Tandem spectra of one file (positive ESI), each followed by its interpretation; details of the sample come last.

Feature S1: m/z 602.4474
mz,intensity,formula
97.065,3,
99.081,5,C6H11O+
101.060,11,C5H9O2+
101.097,5,C6H13O+
103.076,44,C5H11O2+
115.076,20,C6H11O2+
117.091,100,C6H13O2+
161.117,23,C8H17O3+
175.133,38,C9H19O3+
219.159,12,C11H23O4+
233.175,11,C12H25O4+
277.201,4,C14H29O5+
585.421,3,
Assignment: C29H64NO11+; most likely C29H60O11 as [M+NH4]+. No structure assigned. Estimated probability 0.98. Observed at 8.3 min.

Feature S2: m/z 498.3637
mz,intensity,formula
87.045,3,
97.065,12,C6H9O+
99.081,4,C6H11O+
101.060,5,C5H9O2+
101.097,4,C6H13O+
115.076,67,C6H11O2+
117.091,100,C6H13O2+
173.117,6,C9H17O3+
175.133,40,C9H19O3+
231.159,6,C12H23O4+
233.175,12,C12H25O4+
Assignment: C24H52NO9+; most likely C24H48O9 as [M+NH4]+. No structure assigned. Estimated probability 0.92. Observed at 8.0 min.

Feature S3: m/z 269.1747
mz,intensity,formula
81.070,16,C6H9+
95.086,50,C7H11+
97.065,12,C6H9O+
107.086,19,C8H11+
109.065,12,C7H9O+
109.102,26,C8H13+
113.060,12,C6H9O2+
119.086,12,C9H11+
121.101,30,
123.081,29,
141.091,15,C8H13O2+
147.117,17,C11H15+
149.133,15,C11H17+
159.117,12,C12H15+
187.148,20,C14H19+
197.132,27,C15H17+
205.159,98,C14H21O+
215.143,58,C15H19O+
223.169,59,C14H23O2+
233.154,100,C15H21O2+
251.164,61,C15H23O3+
269.175,21,C15H25O4+ (precursor)
Assignment: Ion formula C15H25O4+; adduct and structure open. Estimated probability 0.99. Observed at 8.0 min.

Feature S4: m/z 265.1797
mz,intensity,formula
81.071,36,C6H9+
95.086,75,C7H11+
97.065,30,C6H9O+
107.086,48,C8H11+
109.065,31,C7H9O+
109.102,63,C8H13+
111.081,50,C7H11O+
119.086,32,C9H11+
121.101,52,
123.081,50,
123.117,34,C9H15+
133.101,32,C10H13+
135.117,35,C10H15+
137.096,40,C9H13O+
139.075,35,C8H11O2+
147.117,35,C11H15+
149.096,30,C10H13O+
159.117,31,C12H15+
187.148,29,C14H19+
205.159,88,C14H21O+
247.169,58,C16H23O2+
265.179,100,C16H25O3+ (precursor)
Assignment: Ion formula C16H25O3+; adduct and structure open. Estimated probability 0.99. Observed at 8.3 min.

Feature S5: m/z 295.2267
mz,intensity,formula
93.070,24,C7H9+
95.086,45,C7H11+
107.086,44,C8H11+
109.065,29,C7H9O+
109.102,56,C8H13+
119.086,30,C9H11+
121.101,50,
123.081,100,
123.117,34,C9H15+
125.096,25,C8H13O+
133.101,35,C10H13+
135.117,24,C10H15+
137.096,35,C9H13O+
159.117,32,C12H15+
173.133,27,
179.107,24,C11H15O2+
217.159,24,C15H21O+
221.117,27,
259.169,41,
277.180,47,
277.216,29,C18H29O2+
295.226,33,C18H31O3+ (precursor)
Assignment: Ion formula C18H31O3+; adduct and structure open. Estimated probability 1.00. Observed at 8.1 min.

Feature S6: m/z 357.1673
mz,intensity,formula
81.070,57,C6H9+
83.086,96,C6H11+
95.086,91,C7H11+
97.065,59,C6H9O+
101.097,81,C6H13O+
107.086,72,C8H11+
109.065,56,C7H9O+
109.102,100,C8H13+
111.081,49,C7H11O+
119.086,55,C9H11+
121.101,79,
123.081,80,
123.117,53,C9H15+
133.101,48,C10H13+
135.117,48,C10H15+
137.096,48,C9H13O+
156.990,50,
257.078,77,C13H14NaO4+
275.201,86,
293.214,59,
303.195,56,
357.168,69,C19H26NaO5+ (precursor)
Assignment: Ion formula C19H26NaO5+; adduct and structure open. This ion alone may not settle the call. Estimated probability 0.94. Observed at 8.3 min.

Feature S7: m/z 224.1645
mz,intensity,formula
138.091,5,C8H12NO+
150.091,3,
152.107,4,C9H14NO+
163.099,3,
164.107,22,C10H14NO+
178.122,5,C11H16NO+
206.154,73,C13H20NO+
224.164,100,C13H22NO2+ (precursor)
Assignment: C13H22NO2+; most likely C13H21NO2 as [M+H]+. No structure assigned. Estimated probability 0.85. Observed at 8.2 min.

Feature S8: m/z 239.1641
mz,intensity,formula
81.070,25,C6H9+
85.065,25,C5H9O+
95.086,42,C7H11+
107.086,52,C8H11+
109.065,36,C7H9O+
109.102,60,C8H13+
113.060,36,C6H9O2+
119.086,48,C9H11+
121.065,24,C8H9O+
121.101,51,
123.081,64,
133.101,31,C10H13+
135.117,38,C10H15+
145.101,28,C11H13+
161.132,68,C12H17+
163.112,48,C11H15O+
175.148,60,C13H19+
179.143,100,C12H19O+
185.133,25,C14H17+
203.143,68,C14H19O+
221.154,63,C14H21O2+
239.163,35,C14H23O3+ (precursor)
Assignment: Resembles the [M+H]+ spectrum of 7-methylidene-10-oxo-4-propan-2-ylundec-5-enoic acid (C=C(C=CC(CCC(=O)O)C(C)C)CCC(C)=O, m/z 253.1798); the precursor differs by -CH2. Ion C14H23O3+, neutral C14H22O3. Likely change: one CH2 fewer (demethylated form or lower homolog). The formula is firmer than the structure. Observed at 8.1 min.

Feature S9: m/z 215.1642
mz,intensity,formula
79.055,6,C6H7+
81.070,42,C6H9+
83.086,32,C6H11+
85.065,6,C5H9O+
87.081,7,C5H11O+
91.055,3,C7H7+
93.070,11,C7H9+
95.086,100,C7H11+
97.065,8,C6H9O+
97.102,8,C7H13+
105.070,9,C8H9+
109.101,37,C8H13+
111.117,5,C8H15+
119.086,9,C9H11+
121.101,29,
133.101,10,C10H13+
135.117,4,C10H15+
151.148,41,
161.132,29,C12H17+
169.159,7,
197.153,5,
215.164,69,C12H23O3+ (precursor)
Assignment: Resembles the [M+H]+ spectrum of 3-Hydroxydecanoic acid (CCCCCCCC(O)CC(=O)O, m/z 189.1485); the precursor differs by +C2H2. Likely C12H22O3, observed as [M+H]+. Treat the relationship as a lead only. Observed at 8.3 min.

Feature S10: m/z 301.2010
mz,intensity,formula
81.070,12,C6H9+
95.086,25,C7H11+
97.102,14,C7H13+
107.086,18,C8H11+
109.101,37,C8H13+
111.044,15,C6H7O2+
111.117,48,C8H15+
115.076,13,C6H11O2+
121.101,23,
123.117,15,C9H15+
125.096,27,C8H13O+
127.075,13,C7H11O2+
135.117,17,C10H15+
143.107,42,C8H15O2+
151.148,92,C11H19+
171.102,34,C9H15O3+
191.179,71,C14H23+
209.190,100,C14H25O+
219.174,39,C15H23O+
237.185,48,C15H25O2+
247.169,16,C16H23O2+
265.180,13,C16H25O3+
Assignment: C16H29O5+; most likely C16H28O5 as [M+H]+. No structure assigned. Estimated probability 0.88. Observed at 8.1 min.

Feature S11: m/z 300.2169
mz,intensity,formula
81.071,6,C6H9+
83.086,6,C6H11+
90.056,5,
95.086,7,C7H11+
107.086,7,C8H11+
109.102,6,C8H13+
111.081,10,C7H11O+
119.086,4,C9H11+
121.101,6,
129.091,14,C7H13O2+
147.117,4,C11H15+
161.133,5,C12H17+
181.159,6,C12H21O+
187.148,6,C14H19+
189.127,5,C13H17O+
205.159,4,C14H21O+
229.159,5,C16H21O+
247.169,10,C16H23O2+
252.196,10,C15H26NO2+
265.180,15,C16H25O3+
283.190,5,
300.217,100,C16H30NO4+ (precursor)
Assignment: Ion formula C16H30NO4+; adduct and structure open. Estimated probability 1.00. Observed at 8.0 min.

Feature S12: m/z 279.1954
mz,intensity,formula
95.086,34,C7H11+
99.081,36,C6H11O+
107.086,28,C8H11+
109.101,29,C8H13+
119.086,46,C9H11+
121.065,100,C8H9O+
121.101,37,
123.081,24,
133.101,27,C10H13+
145.101,24,C11H13+
147.117,21,C11H15+
159.117,39,C12H15+
161.132,47,C12H17+
173.132,48,C13H17+
185.132,23,C14H17+
187.112,25,
201.164,34,C15H21+
203.143,24,C14H19O+
219.174,23,C15H23O+
243.174,40,C17H23O+
261.185,64,C17H25O2+
279.195,29,C17H27O3+ (precursor)
Assignment: Ion formula C17H27O3+; adduct and structure open. Estimated probability 1.00. Observed at 8.2 min.

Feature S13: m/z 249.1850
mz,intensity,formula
81.070,18,C6H9+
93.070,21,C7H9+
95.086,33,C7H11+
107.086,35,C8H11+
109.102,24,C8H13+
119.086,38,C9H11+
121.101,52,
123.081,25,
133.101,35,C10H13+
135.117,21,C10H15+
147.117,20,C11H15+
157.101,18,
161.132,27,C12H17+
171.117,19,C13H15+
173.133,52,C13H17+
189.127,43,C13H17O+
189.164,31,C14H21+
203.143,28,C14H19O+
213.164,29,C16H21+
231.138,47,
231.174,60,C16H23O+
249.185,100,C16H25O2+ (precursor)
Assignment: Ion formula C16H25O2+; adduct and structure open. Estimated probability 1.00. Observed at 8.2 min.

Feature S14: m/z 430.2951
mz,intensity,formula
81.034,10,C5H5O+
81.070,8,C6H9+
91.055,6,C7H7+
93.070,13,C7H9+
94.066,7,C6H8N+
95.050,17,C6H7O+
95.086,8,C7H11+
96.081,93,C6H10N+
105.070,6,C8H9+
107.086,12,C8H11+
109.065,18,C7H9O+
109.101,10,C8H13+
112.076,85,C6H10NO+
119.086,9,C9H11+
121.065,11,C8H9O+
121.101,10,
124.076,10,C7H10NO+
126.091,9,C7H12NO+
133.101,7,C10H13+
145.101,6,C11H13+
147.117,6,C11H15+
430.295,100,C26H40NO4+ (precursor)
Assignment: Ion formula C26H40NO4+; adduct and structure open. Estimated probability 1.00. Observed at 8.3 min.

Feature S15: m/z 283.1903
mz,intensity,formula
83.086,42,C6H11+
95.086,68,C7H11+
97.065,33,C6H9O+
107.086,49,C8H11+
109.065,46,C7H9O+
109.102,97,C8H13+
111.081,100,C7H11O+
119.045,44,
121.101,42,
123.081,37,
123.117,39,C9H15+
125.096,35,C8H13O+
129.091,45,C7H13O2+
137.096,34,C9H13O+
147.117,29,C11H15+
149.096,31,C10H13O+
187.148,33,C14H19+
201.124,39,
219.174,41,C15H23O+
229.159,38,C16H21O+
247.169,90,C16H23O2+
265.180,78,C16H25O3+
Assignment: Ion formula C16H27O4+; adduct and structure open. Estimated probability 1.00. Observed at 8.2 min.

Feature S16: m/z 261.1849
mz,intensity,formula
95.086,19,C7H11+
105.070,16,C8H9+
107.086,19,C8H11+
109.101,14,C8H13+
119.086,29,C9H11+
121.065,47,C8H9O+
121.101,20,
133.101,17,C10H13+
145.101,22,C11H13+
147.117,16,C11H15+
159.117,39,C12H15+
161.132,14,C12H17+
173.133,34,C13H17+
175.148,14,C13H19+
185.132,20,C14H17+
187.112,15,C13H15O+
201.127,22,C14H17O+
201.164,36,C15H21+
203.143,36,C14H19O+
215.179,14,C16H23+
243.175,34,C17H23O+
261.185,100,C17H25O2+ (precursor)
Assignment: Ion formula C17H25O2+; adduct and structure open. Estimated probability 1.00. Observed at 8.2 min.

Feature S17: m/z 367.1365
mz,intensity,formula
93.070,3,
95.086,5,C7H11+
97.065,4,C6H9O+
107.086,5,C8H11+
109.065,4,C7H9O+
109.102,5,C8H13+
111.081,3,C7H11O+
119.086,3,C9H11+
121.101,5,
123.081,10,
123.117,3,
133.101,3,C10H13+
135.081,3,
137.096,4,C9H13O+
139.075,3,C8H11O2+
147.117,3,
159.117,3,
195.063,57,C8H12NaO4+
281.100,74,C12H18NaO6+
331.190,3,
349.201,3,
367.137,100,C16H24NaO8+ (precursor)
Assignment: Ion formula C16H24NaO8+; adduct and structure open. Estimated probability 0.98. Observed at 8.1 min.

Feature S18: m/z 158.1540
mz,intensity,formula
81.070,1,
88.076,24,C4H10NO+
100.076,1,C5H10NO+
102.092,12,C5H12NO+
116.107,2,C6H14NO+
158.154,100,C9H20NO+ (precursor)
Assignment: C9H20NO+; most likely C9H19NO as [M+H]+. No structure assigned. Estimated probability 1.00. Observed at 8.1 min.
Ranked candidates for C9H19NO [M+H]+: 30% Nonanamide, CCCCCCCCC(N)=O | 70% something else

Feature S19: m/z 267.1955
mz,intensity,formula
81.070,14,C6H9+
83.086,21,C6H11+
85.065,13,C5H9O+
95.086,28,C7H11+
107.086,21,C8H11+
109.065,28,C7H9O+
109.101,29,C8H13+
111.081,47,C7H11O+
113.060,13,C6H9O2+
119.086,20,C9H11+
121.101,54,
123.081,100,
129.091,45,C7H13O2+
133.101,56,C10H13+
139.112,18,C9H15O+
147.117,13,C11H15+
165.127,26,C11H17O+
169.086,35,C9H13O3+
173.132,27,C13H17+
209.154,19,C13H21O2+
249.148,26,
249.184,15,C16H25O2+
Assignment: Ion formula C16H27O3+; adduct and structure open. Estimated probability 0.97. Observed at 8.3 min.

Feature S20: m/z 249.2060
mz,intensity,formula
95.086,18,C7H11+
97.102,14,C7H13+
105.070,13,C8H9+
107.086,22,C8H11+
109.065,12,C7H9O+
109.102,16,C8H13+
115.112,100,C7H15O+
117.091,56,C6H13O2+
119.086,23,C9H11+
121.101,21,
123.080,17,
133.101,22,C10H13+
145.101,14,
147.117,16,C11H15+
161.133,18,C12H17+
173.132,13,
173.154,59,C10H21O2+
189.128,26,
189.164,18,
203.143,24,
231.138,38,
231.174,21,
Assignment: C13H29O4+; most likely C13H28O4 as [M+H]+. No structure assigned. Estimated probability 0.90. Observed at 8.1 min.

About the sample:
Study organism: Bacillariophyta
Mass spectrometer: Q Exactive
Preparation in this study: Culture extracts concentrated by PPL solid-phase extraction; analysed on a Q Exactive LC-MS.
Extract: PPL solid-phase extraction
Title: Non-targeted metabolomics of diatom culture extracts
